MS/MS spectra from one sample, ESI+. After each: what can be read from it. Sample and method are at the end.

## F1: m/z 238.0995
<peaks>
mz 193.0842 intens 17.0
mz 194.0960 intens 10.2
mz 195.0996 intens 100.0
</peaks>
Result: Unknown. Retention time: 6.9 min.

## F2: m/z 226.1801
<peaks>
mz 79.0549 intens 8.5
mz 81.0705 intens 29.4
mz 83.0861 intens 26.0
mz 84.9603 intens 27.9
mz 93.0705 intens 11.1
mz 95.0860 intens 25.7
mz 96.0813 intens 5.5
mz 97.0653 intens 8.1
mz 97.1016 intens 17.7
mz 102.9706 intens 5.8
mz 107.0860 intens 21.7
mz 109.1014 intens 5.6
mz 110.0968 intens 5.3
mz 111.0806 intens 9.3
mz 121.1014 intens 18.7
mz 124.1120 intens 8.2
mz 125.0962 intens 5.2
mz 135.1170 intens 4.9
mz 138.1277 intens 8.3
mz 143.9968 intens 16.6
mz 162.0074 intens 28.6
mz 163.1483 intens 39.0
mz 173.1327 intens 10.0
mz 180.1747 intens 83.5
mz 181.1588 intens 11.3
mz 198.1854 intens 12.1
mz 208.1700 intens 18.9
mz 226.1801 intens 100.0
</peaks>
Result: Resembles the [M+H-H2O]+ spectrum of Brassylic acid (O=C(O)CCCCCCCCCCCC(=O)O, m/z 227.1642); the precursor differs by +HN -O. That gives C13H24NO2+. The formula is firmer than the structure. Retention time: 7.4 min.
Fragment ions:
- 79.0549 C6H7+
- 81.0705 C6H9+
- 83.0861 C6H11+
- 93.0705 C7H9+
- 95.0860 C7H11+
- 96.0813 C6H10N+
- 97.0653 C6H9O+
- 97.1016 C7H13+
- 107.0860 C8H11+
- 109.1014 C8H13+
- 110.0968 C7H12N+
- 111.0806 C7H11O+
- 121.1014 C9H13+
- 124.1120 C8H14N+
- 125.0962 C8H13O+
- 135.1170 C10H15+ (C3H9NO2 lost)
- 138.1277 C9H16N+ (C4H8O2 lost)
- 163.1483 C12H19+ (CH5NO2 lost)
- 173.1327 C13H17+ (2 H2O + NH3 lost)
- 180.1747 C12H22N+ (CH2O2 lost)
- 181.1588 C12H21O+ (CH3NO lost)
- 208.1700 C13H22NO+ (H2O lost)
- 226.1801 C13H24NO2+ (precursor)

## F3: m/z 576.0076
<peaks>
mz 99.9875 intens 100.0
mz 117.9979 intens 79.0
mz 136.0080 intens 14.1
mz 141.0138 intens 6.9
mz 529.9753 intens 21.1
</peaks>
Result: No confident match or formula. Retention time: 8.6 min.

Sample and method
Mass spectrometer: Q Exactive
Preparation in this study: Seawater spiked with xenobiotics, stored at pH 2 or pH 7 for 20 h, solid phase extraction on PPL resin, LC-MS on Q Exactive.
Sample metadata: run type: standard; material: 25 xenobiotic standards
Title: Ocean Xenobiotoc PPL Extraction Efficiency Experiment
Keywords: DOM, Xenobiotics, PPL Solid Phase Extraction, Extraction Efficiency, Non-Targeted Screening
Repository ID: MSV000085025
